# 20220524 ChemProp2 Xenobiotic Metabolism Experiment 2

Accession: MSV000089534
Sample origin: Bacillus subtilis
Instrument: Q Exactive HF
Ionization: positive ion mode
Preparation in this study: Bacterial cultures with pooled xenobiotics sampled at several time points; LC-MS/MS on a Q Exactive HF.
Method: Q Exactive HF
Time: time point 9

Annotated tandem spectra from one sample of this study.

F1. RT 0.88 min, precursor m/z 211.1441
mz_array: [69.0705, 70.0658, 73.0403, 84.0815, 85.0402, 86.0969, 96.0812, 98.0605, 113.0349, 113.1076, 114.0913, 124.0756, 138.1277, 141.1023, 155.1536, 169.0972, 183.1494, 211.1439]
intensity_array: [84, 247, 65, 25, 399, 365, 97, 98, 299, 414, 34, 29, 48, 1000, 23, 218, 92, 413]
Fragments: 141.1023 C7H13N2O+, 113.1076 C6H13N2+, 86.0969 C5H12N+, 85.0402 C3H5N2O+. The ion is C11H19N2O2+. Confidence 1.00.

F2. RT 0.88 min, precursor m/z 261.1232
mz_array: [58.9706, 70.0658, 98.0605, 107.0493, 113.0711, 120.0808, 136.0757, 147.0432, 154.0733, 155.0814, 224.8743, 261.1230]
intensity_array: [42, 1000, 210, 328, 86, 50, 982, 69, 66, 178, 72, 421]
Fragments: 136.0757 C8H10NO+, 107.0493 C7H7O+, 98.0605 C5H8NO+, 70.0658 C4H8N+. cyclo(tyrosyl-prolyl), C14H16N2O3, [M+H]+, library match (level 2). SMILES O=C1C(Cc2ccc(O)cc2)N=C(O)C2CCCN12. Belongs to Organic acids and derivatives / Carboxylic acids and derivatives.

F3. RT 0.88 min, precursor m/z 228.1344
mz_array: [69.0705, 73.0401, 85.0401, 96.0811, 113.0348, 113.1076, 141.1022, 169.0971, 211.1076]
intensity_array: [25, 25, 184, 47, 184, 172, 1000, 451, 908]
Fragments: 211.1076 C10H15N2O3+, 169.0971 C8H13N2O2+, 141.1022 C7H13N2O+, 113.1076 C6H13N2+, 113.0348 C4H5N2O2+, 85.0401 C3H5N2O+. C10H18N3O3+; most likely C10H17N3O3 as [M+H]+. No structure assigned. Class: Carboxylic acids and derivatives. Confidence 0.90.
Candidates for C10H17N3O3 [M+H]+, with the chance of each: 39% Cordycedipeptide A, CCC(C)C1NC(=O)C(CC(N)=O)NC1=O; 20% CC(C)CC1NC(=O)C(CC(N)=O)NC1=O; 41% not listed

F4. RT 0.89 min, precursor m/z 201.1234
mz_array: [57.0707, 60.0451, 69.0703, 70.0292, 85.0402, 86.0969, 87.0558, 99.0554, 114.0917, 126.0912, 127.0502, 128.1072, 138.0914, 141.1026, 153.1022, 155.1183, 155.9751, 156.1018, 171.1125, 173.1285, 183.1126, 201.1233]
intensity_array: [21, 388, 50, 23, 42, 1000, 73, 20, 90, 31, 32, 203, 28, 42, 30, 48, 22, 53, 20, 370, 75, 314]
Assigned ions: 183.1126 C9H15N2O2+, 173.1285 C8H17N2O2+, 128.1072 C7H14NO+, 114.0917 C6H12NO+, 86.0969 C5H12N+, 60.0451 C2H6NO+. C9H17N2O3+; most likely C9H16N2O3 as [M+H]+. No structure assigned. Class: Carboxylic acids and derivatives. Confidence 0.90.
Candidates, with the chance of each: 30% CC(C)CC1N=C(O)C(CO)N=C1O as [M+H]+; 14% Cyclo-(Ile-Ser), CCC(C)C1NC(=O)C(CO)NC1=O as [M+H]+; 5% Serylleucine, CC(C)CC(NC(=O)C(N)CO)C(=O)O as [M+H-H2O]+; 51% not listed

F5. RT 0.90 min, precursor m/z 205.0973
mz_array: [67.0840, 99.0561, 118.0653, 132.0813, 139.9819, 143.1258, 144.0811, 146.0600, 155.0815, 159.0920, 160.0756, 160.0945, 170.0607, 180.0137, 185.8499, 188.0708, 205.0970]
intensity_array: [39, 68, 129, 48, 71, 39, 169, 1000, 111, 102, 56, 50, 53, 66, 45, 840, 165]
Neutral losses: H3N (ammonia) to 188.0708. C11H12N2O2, seen as [M+H]+. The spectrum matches Tryptophan, NC(Cc1c[nH]c2ccccc12)C(=O)O (MSI level 2). The isomer O=C(O)CNCc1c[nH]c2ccccc12 fits about as well.

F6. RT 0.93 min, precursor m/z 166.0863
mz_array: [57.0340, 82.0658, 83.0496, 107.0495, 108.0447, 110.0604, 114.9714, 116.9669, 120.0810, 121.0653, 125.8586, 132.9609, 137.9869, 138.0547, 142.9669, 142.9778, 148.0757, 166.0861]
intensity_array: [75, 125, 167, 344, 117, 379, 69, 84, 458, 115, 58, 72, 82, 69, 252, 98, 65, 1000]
Main product ions: 120.0810 C8H10N+, 110.0604 C6H8NO+, 107.0495 C7H7O+. C9H12NO2+; most likely C9H11NO2 as [M+H]+. No structure assigned. Confidence 0.90.

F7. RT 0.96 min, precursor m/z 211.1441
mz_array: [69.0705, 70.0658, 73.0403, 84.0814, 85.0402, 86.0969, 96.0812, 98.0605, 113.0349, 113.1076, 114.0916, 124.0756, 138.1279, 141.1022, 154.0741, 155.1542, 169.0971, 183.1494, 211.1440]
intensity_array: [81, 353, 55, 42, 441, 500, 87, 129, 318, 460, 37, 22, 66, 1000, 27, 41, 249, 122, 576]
Main product ions: 141.1022 C7H13N2O+, 113.1076 C6H13N2+, 86.0969 C5H12N+, 85.0402 C3H5N2O+. The ion is C11H19N2O2+. Class: Carboxylic acids and derivatives. Confidence 1.00.

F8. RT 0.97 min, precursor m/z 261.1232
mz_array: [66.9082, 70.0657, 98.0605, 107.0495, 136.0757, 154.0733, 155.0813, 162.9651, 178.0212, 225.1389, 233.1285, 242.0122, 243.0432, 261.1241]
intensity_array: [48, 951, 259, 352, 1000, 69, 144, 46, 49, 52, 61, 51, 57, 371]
Losses: CO (carbon monoxide) to 233.1285. Characteristic ions: 136.0757 tyrosine immonium, 107.0495 hydroxybenzyl, 70.0657 pyrrolinium (proline/pyrrolidine immonium). Neutral formula C14H16N2O3 ([M+H]+); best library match cyclo(tyrosyl-prolyl), SMILES O=C1C(Cc2ccc(O)cc2)N=C(O)C2CCCN12.

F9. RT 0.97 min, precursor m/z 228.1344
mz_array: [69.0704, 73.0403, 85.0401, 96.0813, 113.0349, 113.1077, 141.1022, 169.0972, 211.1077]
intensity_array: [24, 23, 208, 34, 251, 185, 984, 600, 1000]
Fragment formulas: 211.1077 C10H15N2O3+, 169.0972 C8H13N2O2+, 141.1022 C7H13N2O+, 113.1077 C6H13N2+, 113.0349 C4H5N2O2+, 85.0401 C3H5N2O+. C10H18N3O3+; most likely C10H17N3O3 as [M+H]+. No structure assigned. Class: Carboxylic acids and derivatives. Confidence 0.90.
Candidates for C10H17N3O3 [M+H]+, with the chance of each: 39% Cordycedipeptide A, CCC(C)C1NC(=O)C(CC(N)=O)NC1=O; 20% CC(C)CC1NC(=O)C(CC(N)=O)NC1=O; 41% not listed

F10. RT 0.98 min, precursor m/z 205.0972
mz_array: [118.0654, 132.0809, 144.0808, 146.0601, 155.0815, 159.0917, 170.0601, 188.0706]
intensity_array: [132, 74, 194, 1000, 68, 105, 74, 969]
The precursor loses H3N (ammonia) to 188.0706, CH2O2 (formic acid (or H2O + CO)) to 159.0917. Diagnostic: 159.0917 tryptophan immonium. C11H12N2O2, seen as [M+H]+. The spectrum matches Tryptophan, NC(Cc1c[nH]c2ccccc12)C(=O)O (MSI level 2). Ambiguous: O=C(O)CNCc1c[nH]c2ccccc12 fits too.

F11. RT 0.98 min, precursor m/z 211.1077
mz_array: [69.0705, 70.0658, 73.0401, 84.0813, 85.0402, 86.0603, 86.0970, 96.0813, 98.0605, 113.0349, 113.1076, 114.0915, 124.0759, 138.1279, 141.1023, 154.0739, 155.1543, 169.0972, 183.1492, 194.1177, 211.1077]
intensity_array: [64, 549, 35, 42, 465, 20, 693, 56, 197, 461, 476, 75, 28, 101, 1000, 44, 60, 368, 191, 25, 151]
Peaks explained: 141.1023 C7H13N2O+, 113.1076 C6H13N2+, 86.0970 C5H12N+, 70.0658 C4H8N+. The ion is C10H15N2O3+. Class: Carboxylic acids and derivatives. Confidence 0.99.

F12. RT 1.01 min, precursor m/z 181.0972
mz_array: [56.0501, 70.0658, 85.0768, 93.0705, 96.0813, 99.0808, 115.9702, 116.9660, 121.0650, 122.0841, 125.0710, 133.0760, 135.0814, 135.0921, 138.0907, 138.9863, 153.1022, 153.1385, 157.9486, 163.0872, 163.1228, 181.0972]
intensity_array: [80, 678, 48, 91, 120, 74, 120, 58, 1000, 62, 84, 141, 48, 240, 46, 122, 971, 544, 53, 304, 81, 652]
Fragments: 153.1022 C8H13N2O+, 121.0650 C8H9O+. The ion is C9H13N2O2+. Confidence 1.00.
